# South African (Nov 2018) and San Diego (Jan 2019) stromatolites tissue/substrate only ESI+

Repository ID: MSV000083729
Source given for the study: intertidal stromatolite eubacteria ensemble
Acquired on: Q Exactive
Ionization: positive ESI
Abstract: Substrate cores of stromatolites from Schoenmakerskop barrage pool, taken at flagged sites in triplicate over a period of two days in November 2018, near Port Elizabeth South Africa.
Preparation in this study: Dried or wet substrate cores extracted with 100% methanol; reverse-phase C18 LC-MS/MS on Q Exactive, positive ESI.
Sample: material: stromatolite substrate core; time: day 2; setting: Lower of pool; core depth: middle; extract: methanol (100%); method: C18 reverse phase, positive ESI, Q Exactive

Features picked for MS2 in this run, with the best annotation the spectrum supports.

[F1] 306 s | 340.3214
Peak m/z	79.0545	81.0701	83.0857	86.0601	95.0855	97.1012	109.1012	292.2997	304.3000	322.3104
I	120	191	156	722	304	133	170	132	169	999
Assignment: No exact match. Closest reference: SPB 17:1;O2 ([M+H]+ 286.2741), shifted by +54.0470 (+C4H6). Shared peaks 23, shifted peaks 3. Likely C21H41NO2, observed as [M+H]+. The scaffold is a hypothesis.
Annotated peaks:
79.0545: C6H7+
81.0701: C6H9+
83.0857: C6H11+
86.0601: C4H8NO+
95.0855: C7H11+
97.1012: C7H13+
109.1012: C8H13+
292.2997: C20H38N+ loss of CH4O2
304.3000: C21H38N+ loss of 2 H2O
322.3104: C21H40NO+ loss of H2O

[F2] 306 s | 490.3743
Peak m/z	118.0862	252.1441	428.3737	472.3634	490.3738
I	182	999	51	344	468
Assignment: Best ion formula, uncertain: C26H52NO7+. Confidence 0.90.
Annotated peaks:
118.0862: C5H12NO2+
252.1441: C10H22NO6+
428.3737: C25H50NO4+ loss of CH2O3
472.3634: C26H50NO6+ loss of H2O
490.3738: C26H52NO7+ (precursor)

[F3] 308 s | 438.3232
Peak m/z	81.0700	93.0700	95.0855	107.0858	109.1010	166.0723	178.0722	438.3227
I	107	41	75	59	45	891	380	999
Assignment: Ion C26H40N5O+, likely [M+H]+ of C26H39N5O; structure open. Likely class: Prenol lipids. Confidence 0.98.
Annotated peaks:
81.0700: C6H9+
93.0700: C7H9+
95.0855: C7H11+
107.0858: C8H11+
109.1010: C8H13+
166.0723: C6H8N5O+
178.0722: C7H8N5O+
438.3227: C26H40N5O+ (precursor)
Candidates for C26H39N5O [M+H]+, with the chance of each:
C=C1CCC2C(C)(C)CCCC2(C)C1CCC(C)=CCn1c(=O)n(C)c2ncnc(N)c21: 0.14
CC(=CCn1c(=O)n(C)c2ncnc(N)c21)CCC1(C)C(C)CCC2(C)C(C)=CCCC21: 0.09
C=C1CCC2C(C)(C)CCCC2(C)C1CCC(C)=CCn1c[n+](C)c2ncnc(N[O-])c21: 0.04
other: 0.73

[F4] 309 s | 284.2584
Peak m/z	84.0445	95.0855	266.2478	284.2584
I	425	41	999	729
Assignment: Ion C17H34NO2+, likely [M+H]+ of C17H33NO2; structure open. Confidence 0.91.
Annotated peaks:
84.0445: C4H6NO+
95.0855: C7H11+
266.2478: C17H32NO+ loss of H2O
284.2584: C17H34NO2+ (precursor)

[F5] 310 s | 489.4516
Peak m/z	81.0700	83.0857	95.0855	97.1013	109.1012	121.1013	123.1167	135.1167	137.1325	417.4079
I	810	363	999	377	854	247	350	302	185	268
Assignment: Ion C29H61O5+, likely [M+H]+ of C29H60O5; structure open. Likely class: Fatty Acyls. Confidence 0.98.
Annotated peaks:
81.0700: C6H9+
83.0857: C6H11+
95.0855: C7H11+
97.1013: C7H13+
109.1012: C8H13+
121.1013: C9H13+
123.1167: C9H15+
135.1167: C10H15+
137.1325: C10H17+
417.4079: C29H53O+ loss of H8O4

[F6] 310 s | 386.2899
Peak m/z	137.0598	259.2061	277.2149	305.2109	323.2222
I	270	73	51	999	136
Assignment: Best ion formula, uncertain: C21H40NO5+. Confidence 0.64.
Annotated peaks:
137.0598: C8H9O2+
259.2061: C18H27O+
277.2149: C18H29O2+
305.2109: C19H29O3+ loss of C2H11NO2
323.2222: C19H31O4+ loss of C2H9NO
Candidates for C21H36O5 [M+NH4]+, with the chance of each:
CCOC1(CCCCCCCCCCCCC(=O)O)OC(=O)C(C)=C1C: 0.15
COC(=O)CCCCCCCCCCCCC1(OC)OC(=O)C(C)=C1C (in silico): 0.09
CCOC(=O)CCCCCCCCCCCCC1(O)OC(=O)C(C)=C1C: 0.05
other: 0.71

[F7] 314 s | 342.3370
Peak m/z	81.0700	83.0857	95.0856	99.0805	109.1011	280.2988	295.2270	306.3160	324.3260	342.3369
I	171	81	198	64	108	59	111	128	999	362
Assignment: Ion C21H44NO2+, likely [M+H]+ of C21H43NO2; structure open. Confidence 0.95.
Annotated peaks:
81.0700: C6H9+
83.0857: C6H11+
95.0856: C7H11+
99.0805: C6H11O+
109.1011: C8H13+
280.2988: C19H38N+ loss of C2H6O2
306.3160: C21H40N+ loss of 2 H2O
324.3260: C21H42NO+ loss of H2O
342.3369: C21H44NO2+ (precursor)

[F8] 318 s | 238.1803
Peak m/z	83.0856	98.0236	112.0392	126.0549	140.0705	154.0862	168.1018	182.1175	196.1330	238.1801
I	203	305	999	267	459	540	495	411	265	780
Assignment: Ion formula C14H24NO2+; adduct and structure open. Confidence 0.96.
Annotated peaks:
83.0856: C6H11+
98.0236: C4H4NO2+
112.0392: C5H6NO2+
126.0549: C6H8NO2+
140.0705: C7H10NO2+ loss of C7H14
154.0862: C8H12NO2+ loss of C6H12
168.1018: C9H14NO2+ loss of C5H10
182.1175: C10H16NO2+ loss of C4H8
196.1330: C11H18NO2+ loss of C3H6
238.1801: C14H24NO2+ (precursor)
